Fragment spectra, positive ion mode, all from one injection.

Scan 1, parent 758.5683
121.1041 : 7.8 | 164.9966 : 9.4 | 166.0503 : 7.5 C8H8NO3+ | 184.0744 : 100.0 | 279.0845 : 7.3 |
282.2750 : 7.3 | 321.2833 : 7.4 | 349.1340 : 6.2 | 376.2774 : 6.6 | 615.5357 : 6.0 C40H71O4+ |
619.9922 : 7.2 | 754.5154 : 7.0 | 755.4385 : 5.9 | 758.5637 : 22.6 C42H81NO8P+ precursor
Which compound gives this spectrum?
[M+H]+ of PC 34:2, C42H80NO8P. Confidence 1.00. Retention 10.9 min.

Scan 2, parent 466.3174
133.1008 : 28.7 C10H13+ | 158.0818 : 41.5 C7H12NO3+ | 159.1164 : 27.8 C12H15+ | 199.1466 : 37.5 C15H19+ | 209.1315 : 65.7 C16H17+ |
211.1489 : 24.9 C16H19+ | 213.1643 : 33.4 C16H21+ | 223.1462 : 28.6 C17H19+ | 227.1424 : 53.9 C16H19O+ | 227.1778 : 44.0 C17H23+ |
319.2425 : 60.8 C24H31+ | 337.2519 : 100.0 C24H33O+ | 338.2581 : 37.8 | 412.2841 : 98.6 C26H38NO3+
Identity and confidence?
Level 3: C26H43NO6 | [M+H]+ | glycocholic acid or isomer | CC(CCC(O)=NCC(=O)O)C1CCC2C3C(O)CC4CC(O)CCC4(C)C3CC(O)C12C. Retention 5.0 min.

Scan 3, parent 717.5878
125.0062 : 14.0 | 164.9293 : 10.1 | 176.9989 : 8.4 | 184.0729 : 100.0 | 265.2558 : 11.0 |
274.1317 : 8.6 | 282.2847 : 11.5 | 325.2108 : 9.0 | 350.2735 : 9.9 | 407.3181 : 8.8 |
448.2923 : 8.3 | 575.5090 : 14.6 | 577.5159 : 24.9 | 578.5281 : 15.2 C33H73NO4P+
What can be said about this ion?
Level 3: SM 35:1;O2 | C40H81N2O6P | [M+H]+. Retention 7.9 min.

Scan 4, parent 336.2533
79.9095 : 7.0 | 95.0852 : 11.6 C7H11+ | 119.0878 : 9.2 | 150.0917 : 19.6 C9H12NO+ | 152.1101 : 16.6 |
153.1077 : 10.6 | 183.9849 : 6.5 | 195.0892 : 27.3 C10H13NO3+• | 224.1275 : 100.0 C12H18NO3+ | 225.1294 : 15.9 |
273.2174 : 6.8 | 288.1225 : 6.4 | 293.1516 : 9.4 | 336.2531 : 44.1 C20H34NO3+ precursor
What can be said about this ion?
Composition C20H34NO3+; not identified further. Confidence 0.98. Retention 8.4 min.

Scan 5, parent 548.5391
100.0747 : 28.3 C5H10NO+ | 121.0997 : 27.4 C9H13+ | 149.0471 : 26.2 | 210.9018 : 25.7 | 226.2524 : 27.4 C15H32N+ |
236.2401 : 31.6 | 252.2665 : 27.0 C17H34N+ | 264.2674 : 100.0 C18H34N+ | 282.2827 : 37.1 | 285.2250 : 26.6 |
298.3482 : 28.3 C20H44N+ | 317.2731 : 26.6 | 501.4360 : 27.0 | 501.4672 : 26.2
What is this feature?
ceramide; Cer 18:1;O2/18:0; C36H71NO3; [M+H-H2O]+. Retention 11.8 min.

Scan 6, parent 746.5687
109.1001 : 15.6 C8H13+ | 110.0978 : 13.6 | 126.0569 : 14.9 | 184.0736 : 42.5 | 185.0822 : 14.7 |
341.3001 : 15.5 | 403.9610 : 12.7 | 431.2971 : 12.7 | 487.3320 : 12.7 | 490.3339 : 13.2 |
603.5297 : 100.0 | 604.5402 : 35.6 C35H75NO4P+ | 605.5456 : 82.7 C39H73O4+ | 606.5554 : 31.5 C35H77NO4P+
What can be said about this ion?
Composition C41H81NO8P+; not identified further. Class: Glycerophospholipids. Confidence 0.96. Retention 7.6 min.

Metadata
Acquired on: maXis
Sample: run type: medium control
Project: Bicarbonate and Pseudomonas 3D
